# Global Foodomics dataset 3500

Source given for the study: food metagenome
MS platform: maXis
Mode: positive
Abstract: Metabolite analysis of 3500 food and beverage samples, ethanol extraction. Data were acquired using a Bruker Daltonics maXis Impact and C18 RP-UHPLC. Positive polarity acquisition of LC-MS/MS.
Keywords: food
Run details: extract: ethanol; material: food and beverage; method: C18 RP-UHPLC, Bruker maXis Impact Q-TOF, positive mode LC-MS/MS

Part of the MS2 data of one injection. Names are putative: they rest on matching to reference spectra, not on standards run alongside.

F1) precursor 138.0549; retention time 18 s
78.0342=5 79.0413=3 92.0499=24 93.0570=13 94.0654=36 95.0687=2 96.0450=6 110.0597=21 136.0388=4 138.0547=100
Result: Ion formula C7H8NO2+; adduct and structure open. Class: Pyridines and derivatives.
Annotated peaks: 78.0342: C5H4N+ (loss of C2H4O2); 92.0499: C6H6N+ (loss of CH2O2); 93.0570: C6H7N+•; 94.0654: C6H8N+ (loss of CO2); 96.0450: C5H6NO+ (loss of C2H2O); 110.0597: C6H8NO+ (loss of CO); 138.0547: C7H8NO2+ precursor

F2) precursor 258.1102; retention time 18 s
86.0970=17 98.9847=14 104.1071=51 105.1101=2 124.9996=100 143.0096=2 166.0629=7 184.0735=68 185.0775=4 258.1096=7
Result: Level 2: Glycero-3-phosphocholine | C8H20NO6P | [M+H]+ | C[N+](C)(C)CCOP(=O)([O-])OCC(O)CO. Compound class: Lipids and lipid-like molecules > Glycerophospholipids.
Annotated peaks: 86.0970: C5H12N+ (loss of C3H9O6P); 98.9847: H4O4P+ (loss of C8H17NO2); 104.1071: C5H14NO+ choline; 124.9996: C2H6O4P+ (loss of C6H15NO2); 166.0629: C5H13NO3P+ from *P(=O)([O-])OCC[N+](C)(C)C; 184.0735: C5H15NO4P+ phosphocholine head group; 258.1096: C8H21NO6P+ precursor

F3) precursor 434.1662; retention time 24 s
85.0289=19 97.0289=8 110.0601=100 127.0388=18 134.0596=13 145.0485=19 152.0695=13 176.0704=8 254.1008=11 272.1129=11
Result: Ion C18H28NO11+, likely [M+H]+ of C18H27NO11; structure open.
Annotated peaks: 85.0289: C4H5O2+; 97.0289: C5H5O2+; 110.0601: C6H8NO+; 127.0388: C6H7O3+; 134.0596: C8H8NO+; 145.0485: C6H9O4+; 176.0704: C10H10NO2+; 272.1129: C12H18NO6+ (loss of C6H10O5)

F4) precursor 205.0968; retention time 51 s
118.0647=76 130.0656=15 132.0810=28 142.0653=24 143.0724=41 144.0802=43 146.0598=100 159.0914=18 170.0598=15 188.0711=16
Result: Tryptophan, C11H12N2O2, [M+H]+, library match (level 2). SMILES NC(Cc1c[nH]c2ccccc12)C(=O)O. Compound class: Organoheterocyclic compounds / Indoles and derivatives.
Annotated peaks: 118.0647: C8H8N+ from *c1c[nH]c2ccccc12; 130.0656: C9H8N+ indolylmethyl (quinolinium); 132.0810: C9H10N+ from *Cc1c[nH]c2ccccc12; 142.0653: C10H8N+ (loss of CH5NO2); 143.0724: C10H9N+•; 144.0802: C10H10N+ (loss of CH3NO2); 146.0598: C9H8NO+ (loss of C2H5NO); 159.0914: C10H11N2+ tryptophan immonium; 170.0598: C11H8NO+ (loss of H2O + NH3); 188.0711: C11H10NO2+ (loss of NH3)

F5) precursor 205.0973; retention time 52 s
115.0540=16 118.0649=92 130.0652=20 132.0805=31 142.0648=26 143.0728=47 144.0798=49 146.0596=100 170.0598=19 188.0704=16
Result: Level 2: Tryptophan | C11H12N2O2 | [M+H]+ | NC(Cc1c[nH]c2ccccc12)C(=O)O. (Organoheterocyclic compounds / Indoles and derivatives).
Annotated peaks: 115.0540: C9H7+ (loss of C2H6N2O2); 118.0649: C8H8N+ from *c1c[nH]c2ccccc12; 130.0652: C9H8N+ indolylmethyl (quinolinium); 132.0805: C9H10N+ from *Cc1c[nH]c2ccccc12; 142.0648: C10H8N+ (loss of CH5NO2); 143.0728: C10H9N+•; 144.0798: C10H10N+ (loss of CH3NO2); 146.0596: C9H8NO+ (loss of C2H5NO); 170.0598: C11H8NO+ (loss of H2O + NH3); 188.0704: C11H10NO2+ (loss of NH3)

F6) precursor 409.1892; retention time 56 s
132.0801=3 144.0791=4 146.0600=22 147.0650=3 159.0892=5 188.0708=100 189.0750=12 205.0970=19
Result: Ion formula C22H25N4O4+; adduct and structure open. Class: Indoles and derivatives.
Ranked candidates for C11H12N2O2 [2M+H]+: Tryptophan, NC(Cc1c[nH]c2ccccc12)C(=O)O 0.30; not listed 0.70
Annotated peaks: 146.0600: C9H8NO+; 188.0708: C11H10NO2+; 205.0970: C11H13N2O2+

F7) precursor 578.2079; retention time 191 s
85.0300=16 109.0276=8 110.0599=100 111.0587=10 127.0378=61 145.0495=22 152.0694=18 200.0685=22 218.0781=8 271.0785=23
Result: Ion formula C24H36NO15+; adduct and structure open.
Annotated peaks: 109.0276: C6H5O2+; 110.0599: C6H8NO+; 145.0495: C6H9O4+; 200.0685: C9H12O5+•

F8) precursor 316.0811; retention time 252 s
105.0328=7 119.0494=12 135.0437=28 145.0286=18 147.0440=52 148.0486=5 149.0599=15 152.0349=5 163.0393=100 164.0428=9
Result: Ion formula C16H14NO6+; adduct and structure open. Class: Cinnamic acids and derivatives.
Annotated peaks: 105.0328: C7H5O+; 119.0494: C8H7O+ (loss of C8H7NO5); 135.0437: C8H7O2+ (loss of C8H7NO4); 145.0286: C9H5O2+ (loss of C7H9NO4); 147.0440: C9H7O2+ (loss of C7H7NO4); 149.0599: C9H9O2+ (loss of C7H5NO4); 152.0349: C7H6NO3+ (loss of C9H8O3); 163.0393: C9H7O3+ (loss of C7H7NO3)

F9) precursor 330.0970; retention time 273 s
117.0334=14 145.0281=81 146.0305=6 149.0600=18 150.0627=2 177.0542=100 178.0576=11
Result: Ion formula C17H16NO6+; adduct and structure open. Class: Cinnamic acids and derivatives.
Annotated peaks: 117.0334: C8H5O+; 145.0281: C9H5O2+ (loss of C8H11NO4); 149.0600: C9H9O2+ (loss of C8H7NO4); 177.0542: C10H9O3+ (loss of C7H7NO3)

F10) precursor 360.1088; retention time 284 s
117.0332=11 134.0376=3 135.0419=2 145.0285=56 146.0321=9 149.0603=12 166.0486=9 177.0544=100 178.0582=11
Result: Ion formula C18H18NO7+; adduct and structure open. Class: Cinnamic acids and derivatives.
Annotated peaks: 117.0332: C8H5O+; 145.0285: C9H5O2+; 149.0603: C9H9O2+; 177.0544: C10H9O3+ (loss of C8H9NO4)

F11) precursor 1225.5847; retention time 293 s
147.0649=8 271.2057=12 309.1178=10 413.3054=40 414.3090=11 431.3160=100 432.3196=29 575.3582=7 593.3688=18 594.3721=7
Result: Level 2: C57H92O28 | [M+H]+ | CC1OC(OC2C(CO)OC(OC3CCC4(C)C(=CCC5C4CCC4(C)C5CC5OC6(CCC(C)(COC7OC(CO)C(O)C(O)C7O)O6)C(C)C54)C3)C(OC3OC(CO)C(O)C(OC4OC(CO)C(O)C(O)C4O)C3O)C2O)C(O)C(O)C1O A positional isomer or stereoisomer could give the same spectrum. (Lipids and lipid-like molecules / Steroids and steroid derivatives).
Annotated peaks: 147.0649: C6H11O4+; 271.2057: C19H27O+; 309.1178: C12H21O9+; 413.3054: C27H41O3+; 431.3160: C27H43O4+

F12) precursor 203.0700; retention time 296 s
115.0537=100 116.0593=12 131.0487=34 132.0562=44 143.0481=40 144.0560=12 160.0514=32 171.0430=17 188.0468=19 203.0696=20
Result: Ion formula C12H11O3+; adduct and structure open.
Annotated peaks: 115.0537: C9H7+ (loss of C3H4O3); 131.0487: C9H7O+ (loss of C3H4O2); 132.0562: C9H8O+•; 143.0481: C10H7O+ (loss of C2H4O2); 144.0560: C10H8O+•; 160.0514: C10H8O2+•; 171.0430: C11H7O2+ (loss of CH4O); 188.0468: C11H8O3+•; 203.0696: C12H11O3+ precursor

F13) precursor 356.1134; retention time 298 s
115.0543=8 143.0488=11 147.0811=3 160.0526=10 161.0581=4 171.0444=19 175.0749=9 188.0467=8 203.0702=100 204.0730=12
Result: Ion formula C19H18NO6+; adduct and structure open. Class: Benzene and substituted derivatives.
Annotated peaks: 115.0543: C9H7+; 143.0488: C10H7O+; 171.0444: C11H7O2+ (loss of C8H11NO4); 175.0749: C11H11O2+ (loss of C8H7NO4); 203.0702: C12H11O3+ (loss of C7H7NO3)

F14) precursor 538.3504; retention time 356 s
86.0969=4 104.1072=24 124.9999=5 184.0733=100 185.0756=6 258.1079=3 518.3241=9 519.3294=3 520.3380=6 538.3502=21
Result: Ion C26H53NO8P+, likely [M+H]+ of C26H52NO8P; structure open. Class: Glycerophospholipids.
Annotated peaks: 104.1072: C5H14NO+; 124.9999: C2H6O4P+; 184.0733: C5H15NO4P+; 520.3380: C26H51NO7P+ (loss of H2O); 538.3502: C26H53NO8P+ precursor

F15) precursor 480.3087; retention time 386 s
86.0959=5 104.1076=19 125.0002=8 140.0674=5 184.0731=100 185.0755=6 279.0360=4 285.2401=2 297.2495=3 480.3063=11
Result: Lipid: LPC 15:1 (C23H46NO7P, [M+H]+). Double-bond position and branching are not determined.
Annotated peaks: 86.0959: C5H12N+; 104.1076: C5H14NO+; 125.0002: C2H6O4P+; 184.0731: C5H15NO4P+; 480.3063: C23H47NO7P+ precursor

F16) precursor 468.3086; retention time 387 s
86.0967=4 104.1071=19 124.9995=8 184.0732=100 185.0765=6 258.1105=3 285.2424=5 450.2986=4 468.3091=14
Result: Lipid: LPC 14:0 (C22H46NO7P, [M+H]+).
Annotated peaks: 86.0967: C5H12N+; 104.1071: C5H14NO+; 124.9995: C2H6O4P+; 184.0732: C5H15NO4P+; 285.2424: C17H33O3+ (loss of C5H14NO4P); 468.3091: C22H47NO7P+ precursor

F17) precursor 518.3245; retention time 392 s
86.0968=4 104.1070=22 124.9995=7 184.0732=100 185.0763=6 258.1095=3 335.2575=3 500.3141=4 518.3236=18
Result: Lipid: LPC 18:3 (C26H48NO7P, [M+H]+).
Annotated peaks: 104.1070: C5H14NO+; 124.9995: C2H6O4P+; 184.0732: C5H15NO4P+; 518.3236: C26H49NO7P+ precursor

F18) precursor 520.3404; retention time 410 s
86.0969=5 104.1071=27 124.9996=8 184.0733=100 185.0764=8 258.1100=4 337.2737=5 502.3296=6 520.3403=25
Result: Fragments are those of a lysophosphatidylcholine. Mass fits LPC 18:2, C26H50NO7P, as [M+H]+. Double-bond position and branching are not determined.
Annotated peaks: 86.0969: C5H12N+; 104.1071: C5H14NO+; 124.9996: C2H6O4P+; 184.0733: C5H15NO4P+; 337.2737: C21H37O3+ (loss of C5H14NO4P); 502.3296: C26H49NO6P+ (loss of H2O); 520.3403: C26H51NO7P+ precursor

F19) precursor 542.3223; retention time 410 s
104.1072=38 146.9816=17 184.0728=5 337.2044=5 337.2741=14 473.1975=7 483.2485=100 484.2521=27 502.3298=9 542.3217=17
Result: Ion C26H50NNaO7P+, likely [M+Na]+ of C26H50NO7P; structure open. Class: Glycerophospholipids.
Annotated peaks: 104.1072: C5H14NO+; 146.9816: C2H5NaO4P+; 337.2741: C21H37O3+; 483.2485: C23H41NaO7P+ (loss of C3H9N); 502.3298: C26H49NO6P+ (loss of HNaO)

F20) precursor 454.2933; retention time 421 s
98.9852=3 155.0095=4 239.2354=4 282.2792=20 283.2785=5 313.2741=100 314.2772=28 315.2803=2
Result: Lipid: LPE 16:0 (C21H44NO7P, [M+H]+).
Annotated peaks: 282.2792: C18H36NO+ (loss of C3H9O6P); 313.2741: C19H37O3+ (loss of C2H8NO4P)
